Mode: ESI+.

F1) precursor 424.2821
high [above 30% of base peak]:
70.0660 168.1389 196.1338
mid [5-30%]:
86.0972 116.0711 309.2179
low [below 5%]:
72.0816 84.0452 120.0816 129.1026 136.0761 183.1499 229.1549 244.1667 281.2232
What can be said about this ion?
Fragment formulas: 196.1338 C11H18NO2+, 70.0660 C4H8N+. C22H38N3O5+; most likely C22H37N3O5 as [M+H]+. No structure assigned. tR 8.4 min.

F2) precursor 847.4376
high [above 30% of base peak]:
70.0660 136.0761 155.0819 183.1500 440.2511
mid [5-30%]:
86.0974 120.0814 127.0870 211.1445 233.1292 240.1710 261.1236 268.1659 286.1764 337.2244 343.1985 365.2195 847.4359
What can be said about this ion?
Fragments: 183.1500 C10H19N2O+, 70.0660 C4H8N+. C43H59N8O10+; most likely C43H58N8O10 as [M+H]+. No structure assigned. Class: Polypeptides. tR 9.6 min.

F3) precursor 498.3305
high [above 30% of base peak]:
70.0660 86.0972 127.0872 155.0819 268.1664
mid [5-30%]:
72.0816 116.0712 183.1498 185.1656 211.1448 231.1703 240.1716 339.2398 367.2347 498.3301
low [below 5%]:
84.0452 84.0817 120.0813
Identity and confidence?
C24H44N5O6+; most likely C24H43N5O6 as [M+H]+. No structure assigned. Class: Polypeptides. tR 8.7 min.

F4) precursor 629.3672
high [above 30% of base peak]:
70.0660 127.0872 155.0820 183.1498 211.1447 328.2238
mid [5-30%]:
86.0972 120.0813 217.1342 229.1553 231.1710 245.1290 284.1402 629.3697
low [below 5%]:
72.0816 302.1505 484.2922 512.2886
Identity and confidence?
Fragment formulas: 328.2238 C16H30N3O4+, 183.1498 C10H19N2O+, 70.0660 C4H8N+. C32H49N6O7+; most likely C32H48N6O7 as [M+H]+. No structure assigned. Class: Polypeptides. tR 9.9 min.
Possible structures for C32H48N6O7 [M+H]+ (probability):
- CCC(C)C(NC(=O)C1CCCN1C(=O)C(Cc1ccccc1)NC(=O)C1CCCN1C(=O)CN)C(=O)NC(C(=O)O)C(C)C: 0.44
- CC(C)CC(NC(=O)C1CCCN1C(=O)C(Cc1ccccc1)NC(=O)C1CCCN1C(=O)CN)C(=O)NC(C(=O)O)C(C)C (in silico): 0.07
- something else: 0.49

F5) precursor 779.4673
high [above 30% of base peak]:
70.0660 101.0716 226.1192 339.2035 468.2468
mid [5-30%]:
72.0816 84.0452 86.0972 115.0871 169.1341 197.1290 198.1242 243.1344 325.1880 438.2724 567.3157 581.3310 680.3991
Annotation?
C37H63N8O10+; most likely C37H62N8O10 as [M+H]+. No structure assigned. Class: Carboxylic acids and derivatives. tR 9.4 min.

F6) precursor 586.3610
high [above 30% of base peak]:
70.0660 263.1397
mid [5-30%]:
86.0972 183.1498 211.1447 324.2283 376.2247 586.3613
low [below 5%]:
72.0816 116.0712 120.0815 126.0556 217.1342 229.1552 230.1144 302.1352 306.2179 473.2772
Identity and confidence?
Main product ions: 263.1397 C14H19N2O3+, 70.0660 C4H8N+. C31H48N5O6+; most likely C31H47N5O6 as [M+H]+. No structure assigned. tR 10.7 min.
Possible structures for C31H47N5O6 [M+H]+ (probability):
- CC(C)CC(N)C(=O)N1CCCC1C(=O)NC(CC(C)C)C(=O)N1CCCC1C(=O)NC(Cc1ccccc1)C(=O)O: 0.27
- CCC(C)C(NC(=O)C1CCCN1C(=O)C(N)CC(C)C)C(=O)N1CCCC1C(=O)NC(Cc1ccccc1)C(=O)O (in silico): 0.06
- CCC(C)C(N)C(=O)N1CCCC1C(=O)NC(CC(C)C)C(=O)N1CCCC1C(=O)NC(Cc1ccccc1)C(=O)O (in silico): 0.03
- something else: 0.64

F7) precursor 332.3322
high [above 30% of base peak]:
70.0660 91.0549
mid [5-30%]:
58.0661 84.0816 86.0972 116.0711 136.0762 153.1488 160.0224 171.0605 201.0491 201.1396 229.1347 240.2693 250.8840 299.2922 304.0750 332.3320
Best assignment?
The ion is C23H42N+. Class: Benzene and substituted derivatives. tR 8.1 min.

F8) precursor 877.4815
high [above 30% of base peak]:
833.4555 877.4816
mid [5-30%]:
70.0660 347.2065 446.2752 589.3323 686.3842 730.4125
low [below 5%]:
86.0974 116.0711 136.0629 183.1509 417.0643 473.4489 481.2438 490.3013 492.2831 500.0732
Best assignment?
C43H66N8NaO10+; most likely C43H66N8O10 as [M+Na]+. No structure assigned. Class: Polypeptides. tR 10.3 min.
Possible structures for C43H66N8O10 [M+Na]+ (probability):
- CC(C)C(NC(=O)C(NC(=O)C1CCCN1C(=O)C(N)C(C)O)C(C)C)C(=O)NC(C(=O)N1CCCC1C(=O)N1CCCC1C(=O)NC(Cc1ccccc1)C(=O)O)C(C)C: 0.48
- something else: 0.52

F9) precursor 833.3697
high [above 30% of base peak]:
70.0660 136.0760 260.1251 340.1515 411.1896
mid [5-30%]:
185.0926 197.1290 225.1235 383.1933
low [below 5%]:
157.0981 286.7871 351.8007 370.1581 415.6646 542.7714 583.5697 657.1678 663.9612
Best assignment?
C37H53N8O14+; most likely C37H52N8O14 as [M+H]+. No structure assigned. Class: Polypeptides. tR 8.0 min.
Possible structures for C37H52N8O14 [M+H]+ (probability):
- CC(C)CC(NC(=O)C1CCC(=O)N1)C(=O)NC(CC(=O)O)C(=O)NC(C)C(=O)NC(Cc1ccc(O)cc1)C(=O)N1CCCC1C(=O)NC(CO)C(=O)NCC(=O)O (in silico): 0.09
- CCC(C)C(NC(=O)C1CCC(=O)N1)C(=O)NC(CC(=O)O)C(=O)NC(C)C(=O)NC(Cc1ccc(O)cc1)C(=O)N1CCCC1C(=O)NC(CO)C(=O)NCC(=O)O (in silico): 0.03
- something else: 0.88

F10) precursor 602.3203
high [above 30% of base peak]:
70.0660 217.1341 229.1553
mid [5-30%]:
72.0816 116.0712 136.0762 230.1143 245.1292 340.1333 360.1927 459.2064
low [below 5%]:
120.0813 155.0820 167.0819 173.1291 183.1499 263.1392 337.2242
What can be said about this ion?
Main product ions: 229.1553 C11H21N2O3+, 217.1341 C13H17N2O+, 70.0660 C4H8N+. C30H44N5O8+; most likely C30H43N5O8 as [M+H]+. No structure assigned. tR 10.1 min.

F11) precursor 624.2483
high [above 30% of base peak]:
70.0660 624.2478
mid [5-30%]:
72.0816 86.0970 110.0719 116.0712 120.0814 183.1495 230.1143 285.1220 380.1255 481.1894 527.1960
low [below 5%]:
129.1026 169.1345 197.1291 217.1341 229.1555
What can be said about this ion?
Assigned ions: 527.1960 C24H32N4NaO6S+, 481.1894 C23H30N4NaO4S+, 86.0970 C5H12N+, 70.0660 C4H8N+. C29H39N5NaO7S+; most likely C29H39N5O7S as [M+Na]+. No structure assigned. tR 10.5 min.
Possible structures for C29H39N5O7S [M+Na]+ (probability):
- CSCCC(NC(=O)C1CCC(=O)N1)C(=O)N1CCCC1C(=O)NC(Cc1ccccc1)C(=O)N1CCCC1C(=O)O (in silico): 0.16
- something else: 0.84

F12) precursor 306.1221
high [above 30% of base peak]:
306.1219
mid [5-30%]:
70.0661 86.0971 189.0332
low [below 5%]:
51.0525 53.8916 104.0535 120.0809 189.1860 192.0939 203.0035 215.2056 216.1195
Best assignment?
[M+Na]+ of C16H17N3O2: cyclo(L-Trp-L-Pro), O=C1NC(Cc2c[nH]c3ccccc23)C(=O)N2CCCC12, or an isomer much like it. Class: Carboxylic acids and derivatives. This ion alone may not settle the call. tR 8.1 min.

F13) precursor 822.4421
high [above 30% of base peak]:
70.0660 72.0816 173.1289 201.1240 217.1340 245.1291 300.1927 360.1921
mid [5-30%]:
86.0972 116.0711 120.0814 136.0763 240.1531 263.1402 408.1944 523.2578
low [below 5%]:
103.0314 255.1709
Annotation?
C42H60N7O10+; most likely C42H59N7O10 as [M+H]+. No structure assigned. Class: Carboxylic acids and derivatives. tR 10.6 min.
Possible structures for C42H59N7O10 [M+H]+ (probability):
- CC(C)CC(NC(=O)C(N)CO)C(=O)NC(C(=O)NC(Cc1ccc(O)cc1)C(=O)N1CCCC1C(=O)NC(Cc1ccccc1)C(=O)N1CCCC1C(=O)O)C(C)C (in silico): 0.07
- CCC(C)C(NC(=O)C(N)CO)C(=O)NC(C(=O)NC(Cc1ccc(O)cc1)C(=O)N1CCCC1C(=O)NC(Cc1ccccc1)C(=O)N1CCCC1C(=O)O)C(C)C (in silico): 0.03
- something else: 0.90

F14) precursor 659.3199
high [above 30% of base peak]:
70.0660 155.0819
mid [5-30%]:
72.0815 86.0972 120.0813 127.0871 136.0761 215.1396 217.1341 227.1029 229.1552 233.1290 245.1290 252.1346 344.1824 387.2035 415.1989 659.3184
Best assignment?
Peaks explained: 387.2035 C20H27N4O4+, 344.1824 C15H26N3O6+, 233.1290 C13H17N2O2+, 217.1341 C13H17N2O+, 155.0819 C7H11N2O2+, 70.0660 C4H8N+. C35H43N6O7+; most likely C35H42N6O7 as [M+H]+. No structure assigned. Class: Carboxylic acids and derivatives. tR 9.9 min.
Possible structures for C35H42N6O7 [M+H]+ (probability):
- O=C1NC(Cc2ccc(O)cc2)C(=O)N2CCCC2C(=O)NC(Cc2ccccc2)C(=O)N2CCCC2C(=O)NCC(=O)N2CCCC12 (in silico): 0.08
- O=C1NC(Cc2ccccc2)C(=O)N2CCCC2C(=O)NC(Cc2ccc(O)cc2)C(=O)N2CCCC2C(=O)NCC(=O)N2CCCC12 (in silico): 0.03
- something else: 0.89

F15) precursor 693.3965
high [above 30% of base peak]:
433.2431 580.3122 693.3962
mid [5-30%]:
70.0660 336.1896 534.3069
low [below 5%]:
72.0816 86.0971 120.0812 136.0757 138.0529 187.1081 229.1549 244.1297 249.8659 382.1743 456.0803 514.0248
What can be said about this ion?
C35H54N6NaO7+; most likely C35H54N6O7 as [M+Na]+. No structure assigned. Class: Polypeptides. tR 10.3 min.
Possible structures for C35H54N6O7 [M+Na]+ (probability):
- CC(C)CC(NC(=O)C(Cc1ccccc1)NC(=O)C1CCCN1C(=O)C1CCCN1C(=O)C(NC(=O)C(N)C(C)C)C(C)C)C(=O)O: 0.45
- CCC(C)C(NC(=O)C(Cc1ccccc1)NC(=O)C1CCCN1C(=O)C1CCCN1C(=O)C(NC(=O)C(N)C(C)C)C(C)C)C(=O)O (in silico): 0.05
- something else: 0.50

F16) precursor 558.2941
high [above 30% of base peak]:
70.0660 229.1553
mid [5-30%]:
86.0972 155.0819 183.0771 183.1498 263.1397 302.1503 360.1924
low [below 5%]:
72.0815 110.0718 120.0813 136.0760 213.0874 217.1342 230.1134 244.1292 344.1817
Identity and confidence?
Main product ions: 229.1553 C11H21N2O3+, 183.0771 C8H11N2O3+, 70.0660 C4H8N+. C28H40N5O7+; most likely C28H39N5O7 as [M+H]+. No structure assigned. tR 10.9 min.

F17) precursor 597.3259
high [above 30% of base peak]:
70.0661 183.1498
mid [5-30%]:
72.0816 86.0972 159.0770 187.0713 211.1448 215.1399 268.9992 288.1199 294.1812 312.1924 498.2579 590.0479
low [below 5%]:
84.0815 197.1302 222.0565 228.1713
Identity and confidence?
C27H45N6O9+; most likely C27H44N6O9 as [M+H]+. No structure assigned. tR 7.8 min.

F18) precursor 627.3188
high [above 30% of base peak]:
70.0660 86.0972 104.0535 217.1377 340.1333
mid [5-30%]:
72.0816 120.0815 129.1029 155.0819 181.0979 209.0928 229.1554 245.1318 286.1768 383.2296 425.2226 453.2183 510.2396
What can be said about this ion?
C28H47N6O8S+; most likely C28H46N6O8S as [M+H]+. No structure assigned. Class: Polypeptides. tR 9.8 min.
Possible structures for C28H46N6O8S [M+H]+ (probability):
- CCC(C)C(NC(=O)C(CCSC)NC(=O)C1CCCN1C(=O)C1CCC(=O)N1)C(=O)NCC(=O)NC(C(=O)O)C(C)C (in silico): 0.18
- something else: 0.82

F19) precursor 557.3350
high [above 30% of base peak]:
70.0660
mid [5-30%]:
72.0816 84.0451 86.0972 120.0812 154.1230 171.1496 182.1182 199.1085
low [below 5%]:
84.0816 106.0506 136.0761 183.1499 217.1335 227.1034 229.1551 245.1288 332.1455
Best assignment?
C30H45N4O6+; most likely C30H44N4O6 as [M+H]+. No structure assigned. Class: Polypeptides. tR 9.6 min.

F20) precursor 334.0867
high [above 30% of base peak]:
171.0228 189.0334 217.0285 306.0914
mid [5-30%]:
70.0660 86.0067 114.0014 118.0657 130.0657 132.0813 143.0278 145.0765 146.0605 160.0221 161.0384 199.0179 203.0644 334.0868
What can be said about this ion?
Main product ions: 306.0914 C14H16N3O3S+, 217.0285 C7H9N2O4S+, 143.0278 C5H7N2OS+. C15H16N3O4S+; most likely C15H15N3O4S as [M+H]+. No structure assigned. Class: Carboxylic acids and derivatives. tR 8.2 min.
Possible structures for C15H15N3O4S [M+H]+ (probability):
- O=C(O)CNC(=O)C1CSC(c2c[nH]c3ccccc23)C(=O)N1 (in silico): 0.15
- O=CN1C(C(=O)NCC(=O)O)CSC1c1c[nH]c2ccccc12 (in silico): 0.03
- something else: 0.82

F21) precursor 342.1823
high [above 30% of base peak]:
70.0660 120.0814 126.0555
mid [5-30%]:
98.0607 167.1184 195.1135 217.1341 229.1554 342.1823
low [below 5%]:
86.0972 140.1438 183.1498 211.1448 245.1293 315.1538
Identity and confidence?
C19H24N3O3+; most likely C19H23N3O3 as [M+H]+. No structure assigned. tR 10.4 min.
Possible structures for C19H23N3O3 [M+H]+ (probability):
- O=C1NC(Cc2ccccc2)C(=O)N2CCCC2C(=O)N2CCCC12 (in silico): 0.14
- O=C1C2CCCN2C(=O)C2CCCN2C(=O)CN1Cc1ccccc1: 0.03
- O=C1OC(C2CCCN2C(=O)C2CCCN2)=NC1Cc1ccccc1 (in silico): 0.03
- something else: 0.80

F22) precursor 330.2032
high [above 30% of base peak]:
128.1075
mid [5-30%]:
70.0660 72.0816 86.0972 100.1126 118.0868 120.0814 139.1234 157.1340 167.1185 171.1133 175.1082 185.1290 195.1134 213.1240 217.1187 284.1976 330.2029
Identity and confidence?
The ion is C15H28N3O5+. Class: Carboxylic acids and derivatives. tR 8.6 min.

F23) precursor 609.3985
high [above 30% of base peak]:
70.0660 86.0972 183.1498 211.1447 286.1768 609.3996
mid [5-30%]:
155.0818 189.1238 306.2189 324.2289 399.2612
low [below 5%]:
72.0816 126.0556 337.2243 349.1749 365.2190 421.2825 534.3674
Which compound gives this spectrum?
Main product ions: 324.2289 C17H30N3O3+, 286.1768 C13H24N3O4+, 211.1447 C11H19N2O2+, 183.1498 C10H19N2O+, 86.0972 C5H12N+, 70.0660 C4H8N+. C30H53N6O7+; most likely C30H52N6O7 as [M+H]+. No structure assigned. Class: Polypeptides. tR 9.6 min.

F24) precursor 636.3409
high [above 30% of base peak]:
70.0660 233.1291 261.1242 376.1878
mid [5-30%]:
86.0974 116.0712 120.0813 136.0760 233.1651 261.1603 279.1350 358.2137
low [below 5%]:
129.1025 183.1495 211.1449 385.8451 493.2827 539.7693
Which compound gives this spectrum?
Main product ions: 261.1242 C14H17N2O3+, 233.1291 C13H17N2O2+, 70.0660 C4H8N+. C34H46N5O7+; most likely C34H45N5O7 as [M+H]+. No structure assigned. tR 8.9 min.
Possible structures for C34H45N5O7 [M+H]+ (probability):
- CCC(C)C(NC(=O)C(N)Cc1ccccc1)C(=O)N1CCCC1C(=O)NC(Cc1ccc(O)cc1)C(=O)N1CCCC1C(=O)O (in silico): 0.07
- CC(C)CC(NC(=O)C(N)Cc1ccccc1)C(=O)N1CCCC1C(=O)NC(Cc1ccc(O)cc1)C(=O)N1CCCC1C(=O)O (in silico): 0.03
- something else: 0.90

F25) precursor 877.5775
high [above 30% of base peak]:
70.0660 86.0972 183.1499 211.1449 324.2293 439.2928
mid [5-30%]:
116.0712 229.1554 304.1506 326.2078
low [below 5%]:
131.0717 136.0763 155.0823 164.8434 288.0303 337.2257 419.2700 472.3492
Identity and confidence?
Peaks explained: 211.1449 C11H19N2O2+, 183.1499 C10H19N2O+. The ion is C44H77N8O10+. Class: Polypeptides. tR 8.3 min.

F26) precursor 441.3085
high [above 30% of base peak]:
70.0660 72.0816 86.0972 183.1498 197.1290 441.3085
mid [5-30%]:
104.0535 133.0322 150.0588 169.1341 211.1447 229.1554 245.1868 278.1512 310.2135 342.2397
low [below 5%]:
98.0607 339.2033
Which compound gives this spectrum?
C22H41N4O5+; most likely C22H40N4O5 as [M+H]+. No structure assigned. tR 8.7 min.

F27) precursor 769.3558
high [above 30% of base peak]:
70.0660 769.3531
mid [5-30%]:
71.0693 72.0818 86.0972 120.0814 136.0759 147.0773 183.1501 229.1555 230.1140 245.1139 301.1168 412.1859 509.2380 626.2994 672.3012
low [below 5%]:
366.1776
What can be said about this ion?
Fragment formulas: 86.0972 C5H12N+, 70.0660 C4H8N+. C39H50N6NaO9+; most likely C39H50N6O9 as [M+Na]+. No structure assigned. Class: Polypeptides. tR 11.2 min.

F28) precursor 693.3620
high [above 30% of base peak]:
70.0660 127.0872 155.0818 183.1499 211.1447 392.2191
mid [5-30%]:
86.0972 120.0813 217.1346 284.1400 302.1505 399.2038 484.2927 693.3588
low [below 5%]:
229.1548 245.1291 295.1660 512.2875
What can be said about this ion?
C36H49N6O8+; most likely C36H48N6O8 as [M+H]+. No structure assigned. Class: Polypeptides. tR 9.5 min.

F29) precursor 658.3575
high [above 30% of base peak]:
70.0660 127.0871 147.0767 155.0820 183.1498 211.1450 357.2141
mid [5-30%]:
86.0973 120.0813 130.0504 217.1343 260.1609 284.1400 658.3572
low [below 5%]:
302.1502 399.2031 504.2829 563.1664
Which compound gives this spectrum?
C32H48N7O8+; most likely C32H47N7O8 as [M+H]+. No structure assigned. Class: Polypeptides. tR 8.4 min.

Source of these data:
Species: Pseudomonas putida
MS platform: Q Exactive
Study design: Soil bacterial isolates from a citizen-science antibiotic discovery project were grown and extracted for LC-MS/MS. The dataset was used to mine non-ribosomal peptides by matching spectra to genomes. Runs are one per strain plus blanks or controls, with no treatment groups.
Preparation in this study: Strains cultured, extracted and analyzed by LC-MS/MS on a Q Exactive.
Strain: PC2
Data set: Tiny Earth JGI strains Batch 1
Keywords: Tiny Earth, JGI, Antibiotic Discovery
